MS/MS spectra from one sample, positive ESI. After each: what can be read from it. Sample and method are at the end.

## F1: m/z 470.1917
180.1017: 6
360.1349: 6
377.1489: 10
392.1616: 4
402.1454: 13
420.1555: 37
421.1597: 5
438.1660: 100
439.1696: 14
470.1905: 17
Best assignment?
Likely formula C24H27N3O7 ([M+H]+, ion C24H28N3O7+). Eluted at 3.3 min.
Fragment ions: m/z 180.1017 C10H14NO2+; m/z 360.1349 C21H18N3O3+; m/z 377.1489 C22H21N2O4+; m/z 402.1454 C23H20N3O4+; m/z 420.1555 C23H22N3O5+; m/z 438.1660 C23H24N3O6+; m/z 470.1905 precursor

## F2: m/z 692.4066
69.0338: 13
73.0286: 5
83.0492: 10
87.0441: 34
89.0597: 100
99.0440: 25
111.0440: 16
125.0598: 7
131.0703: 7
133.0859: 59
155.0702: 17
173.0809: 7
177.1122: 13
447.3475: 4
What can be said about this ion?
Likely formula C30H58O16 ([M+NH4]+, ion C30H62NO16+). Eluted at 3.1 min.
Fragment ions: m/z 69.0338 C4H5O+; m/z 73.0286 C3H5O2+; m/z 83.0492 C5H7O+; m/z 87.0441 C4H7O2+; m/z 89.0597 C4H9O2+; m/z 99.0440 C5H7O2+; m/z 111.0440 C6H7O2+; m/z 125.0598 C7H9O2+; m/z 131.0703 C6H11O3+; m/z 133.0859 C6H13O3+; m/z 155.0702 C8H11O3+; m/z 173.0809 C8H13O4+; m/z 177.1122 C8H17O4+; m/z 447.3475 C28H47O4+

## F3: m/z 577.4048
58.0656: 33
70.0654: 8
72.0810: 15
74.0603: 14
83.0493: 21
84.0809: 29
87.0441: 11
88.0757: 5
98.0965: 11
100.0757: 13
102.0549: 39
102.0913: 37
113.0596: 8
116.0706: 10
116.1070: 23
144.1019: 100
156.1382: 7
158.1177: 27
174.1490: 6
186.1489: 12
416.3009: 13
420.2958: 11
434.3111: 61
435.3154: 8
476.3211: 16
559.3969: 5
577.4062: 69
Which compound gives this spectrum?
Likely formula C29H56N2O9 ([M+H]+, ion C29H57N2O9+). Class: Organooxygen compounds. Eluted at 3.3 min.
Fragment ions: m/z 58.0656 C3H8N+; m/z 70.0654 C4H8N+; m/z 72.0810 C4H10N+; m/z 74.0603 C3H8NO+; m/z 83.0493 C5H7O+; m/z 84.0809 C5H10N+; m/z 87.0441 C4H7O2+; m/z 88.0757 C4H10NO+; m/z 98.0965 C6H12N+; m/z 100.0757 C5H10NO+; m/z 102.0549 C4H8NO2+; m/z 102.0913 C5H12NO+; m/z 113.0596 C6H9O2+; m/z 116.0706 C5H10NO2+; m/z 116.1070 C6H14NO+; m/z 144.1019 C7H14NO2+; m/z 156.1382 C9H18NO+; m/z 158.1177 C8H16NO2+; m/z 174.1490 C9H20NO2+; m/z 186.1489 C10H20NO2+; m/z 416.3009 C22H42NO6+; m/z 420.2958 C21H42NO7+; m/z 434.3111 C22H44NO7+; m/z 476.3211 C24H46NO8+; m/z 559.3969 C29H55N2O8+; m/z 577.4062 precursor
Possible structures for C29H56N2O9 [M+H]+ (probability): 0.08 CCC1OC(=O)C(C)C(O)C(C)C(OC2OC(C)CC(NC)C2O)C(C)(O)CC(C)CN(C)C(C)C(O)C1(C)O; 0.05 CCC1OC(=O)C(C)C(OC2CC(NC)C(O)C(C)O2)C(C)C(O)C(C)(O)CC(C)CN(C)C(C)C(O)C1(C)O; 0.87 none of these

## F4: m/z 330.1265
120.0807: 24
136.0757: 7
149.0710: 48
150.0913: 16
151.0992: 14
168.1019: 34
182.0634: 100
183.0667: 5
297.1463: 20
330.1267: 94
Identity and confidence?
Ufiprazole, C17H19N3O2S, [M+H]+, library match (level 2). SMILES COc1ccc2[nH]c(SCc3ncc(C)c(OC)c3C)nc2c1. Eluted at 3.4 min.
Fragment ions: m/z 120.0807 C8H10N+; m/z 136.0757 C8H10NO+ (piece *c1ncc(C)c(OC)c1C); m/z 149.0710 C8H9N2O+ (piece *c1nc2cc(OC)ccc2[nH]1); m/z 150.0913 C9H12NO+ (piece *Cc1ncc(C)c(OC)c1C); m/z 151.0992 C9H13NO+•; m/z 168.1019 C9H14NO2+; m/z 182.0634 C9H12NOS+ (piece *SCc1ncc(C)c(OC)c1C); m/z 297.1463 C17H19N3O2+•; m/z 330.1267 precursor

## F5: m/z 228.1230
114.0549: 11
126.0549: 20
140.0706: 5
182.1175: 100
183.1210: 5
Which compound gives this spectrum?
Likely formula C11H17NO4 ([M+H]+, ion C11H18NO4+). Eluted at 3.1 min.
Fragment ions: m/z 114.0549 C5H8NO2+; m/z 126.0549 C6H8NO2+; m/z 140.0706 C7H10NO2+; m/z 182.1175 C10H16NO2+
Possible structures for C11H17NO4 [M+H]+ (probability): 0.15 2-(2,6-dioxopiperidin-1-yl)-4-methylpentanoic acid, CC(C)CC(C(=O)O)N1C(=O)CCCC1=O; 0.14 2-(2,6-dioxopiperidin-1-yl)-3-methylpentanoic acid, CCC(C)C(C(=O)O)N1C(=O)CCCC1=O; 0.08 2-(2,6-dioxopiperidin-1-yl)hexanoic acid, CCCCC(C(=O)O)N1C(=O)CCCC1=O; 0.63 none of these

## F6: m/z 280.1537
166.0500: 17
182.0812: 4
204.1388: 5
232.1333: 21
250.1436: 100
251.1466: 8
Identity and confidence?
Ion formula C15H22NO4+; adduct and structure open. Eluted at 3.5 min.
Fragment ions: m/z 166.0500 C8H8NO3+; m/z 182.0812 C9H12NO3+; m/z 204.1388 C13H18NO+; m/z 232.1333 C14H18NO2+; m/z 250.1436 C14H20NO3+

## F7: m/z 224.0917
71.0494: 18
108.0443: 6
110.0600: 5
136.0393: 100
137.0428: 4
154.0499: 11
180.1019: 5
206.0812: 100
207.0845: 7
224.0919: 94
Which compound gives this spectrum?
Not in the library, but it fragments like N-Acetyl Mesalazine (CC(=O)Nc1ccc(O)c(C(=O)O)c1) offset by +28.0313 = +C2H4. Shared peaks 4, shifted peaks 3. Likely C11H13NO4, observed as [M+H]+. Eluted at 3.0 min.
Fragment ions: m/z 108.0443 C6H6NO+; m/z 136.0393 C7H6NO2+; m/z 154.0499 C7H8NO3+; m/z 180.1019 C10H14NO2+; m/z 206.0812 C11H12NO3+; m/z 224.0919 precursor

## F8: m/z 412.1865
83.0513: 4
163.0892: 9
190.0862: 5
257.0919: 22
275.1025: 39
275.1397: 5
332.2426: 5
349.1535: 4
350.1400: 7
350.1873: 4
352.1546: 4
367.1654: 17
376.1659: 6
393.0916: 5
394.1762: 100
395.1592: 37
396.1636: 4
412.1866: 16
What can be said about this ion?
Likely formula C22H25N3O5 ([M+H]+, ion C22H26N3O5+). Eluted at 3.1 min.
Fragment ions: m/z 190.0862 C11H12NO2+; m/z 257.0919 C14H13N2O3+; m/z 275.1025 C14H15N2O4+; m/z 275.1397 C15H19N2O3+; m/z 349.1535 C21H21N2O3+; m/z 350.1400 C21H20NO4+; m/z 350.1873 C21H24N3O2+; m/z 352.1546 C21H22NO4+; m/z 367.1654 C21H23N2O4+; m/z 376.1659 C22H22N3O3+; m/z 394.1762 C22H24N3O4+; m/z 395.1592 C22H23N2O5+; m/z 412.1866 precursor

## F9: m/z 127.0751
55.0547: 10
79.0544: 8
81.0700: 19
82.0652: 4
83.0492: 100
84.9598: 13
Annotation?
Ion formula C7H11O2+; adduct and structure open. Eluted at 3.2 min.
Fragment ions: m/z 55.0547 C4H7+; m/z 79.0544 C6H7+; m/z 81.0700 C6H9+; m/z 83.0492 C5H7O+
Possible structures for C7H10O2 [M+H]+ (probability): 0.16 5-methyl-3-oxohex-4-enal, CC(C)=CC(=O)CC=O; 0.08 ethenyl 3-methylbut-2-enoate, C=COC(=O)C=C(C)C; 0.76 none of these

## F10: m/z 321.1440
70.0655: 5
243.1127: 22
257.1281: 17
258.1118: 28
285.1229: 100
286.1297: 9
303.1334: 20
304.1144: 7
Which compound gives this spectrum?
Likely formula C16H20N2O5 ([M+H]+, ion C16H21N2O5+). Eluted at 3.2 min.
Fragment ions: m/z 70.0655 C4H8N+; m/z 243.1127 C14H15N2O2+; m/z 257.1281 C15H17N2O2+; m/z 258.1118 C15H16NO3+; m/z 285.1229 C16H17N2O3+; m/z 303.1334 C16H19N2O4+

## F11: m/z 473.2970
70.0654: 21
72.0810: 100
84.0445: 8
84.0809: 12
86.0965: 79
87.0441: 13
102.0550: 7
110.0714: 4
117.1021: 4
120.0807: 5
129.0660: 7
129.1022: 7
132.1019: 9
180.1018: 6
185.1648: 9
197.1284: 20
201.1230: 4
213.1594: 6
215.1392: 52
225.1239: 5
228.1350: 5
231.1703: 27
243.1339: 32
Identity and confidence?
Likely formula C22H40N4O7 ([M+H]+, ion C22H41N4O7+). Eluted at 3.1 min.
Fragment ions: m/z 70.0654 C4H8N+; m/z 72.0810 C4H10N+; m/z 84.0445 C4H6NO+; m/z 84.0809 C5H10N+; m/z 86.0965 C5H12N+; m/z 87.0441 C4H7O2+; m/z 102.0550 C4H8NO2+; m/z 110.0714 C5H8N3+; m/z 117.1021 C5H13N2O+; m/z 120.0807 C8H10N+; m/z 129.0660 C5H9N2O2+; m/z 129.1022 C6H13N2O+; m/z 132.1019 C6H14NO2+; m/z 180.1018 C10H14NO2+; m/z 185.1648 C10H21N2O+; m/z 197.1284 C10H17N2O2+; m/z 201.1230 C9H17N2O3+; m/z 213.1594 C11H21N2O2+; m/z 215.1392 C10H19N2O3+; m/z 225.1239 C11H17N2O3+; m/z 228.1350 C10H18N3O3+; m/z 231.1703 C11H23N2O3+; m/z 243.1339 C11H19N2O4+

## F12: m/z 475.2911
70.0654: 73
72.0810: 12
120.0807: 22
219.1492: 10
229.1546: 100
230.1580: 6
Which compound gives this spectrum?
Ion formula C25H39N4O5+; adduct and structure open. Eluted at 3.4 min.
Fragment ions: m/z 70.0654 C4H8N+; m/z 72.0810 C4H10N+; m/z 120.0807 C8H10N+; m/z 219.1492 C13H19N2O+; m/z 229.1546 C11H21N2O3+

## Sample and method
Source: Homo sapiens
Mass spectrometer: Q Exactive
Preparation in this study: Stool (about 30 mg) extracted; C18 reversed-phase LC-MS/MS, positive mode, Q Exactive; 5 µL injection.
This injection: clinical group: inflammatory bowel disease; material: feces; method: C18 reversed-phase, positive mode, Q Exactive
Project: SEED - Hyperbaric
Accession: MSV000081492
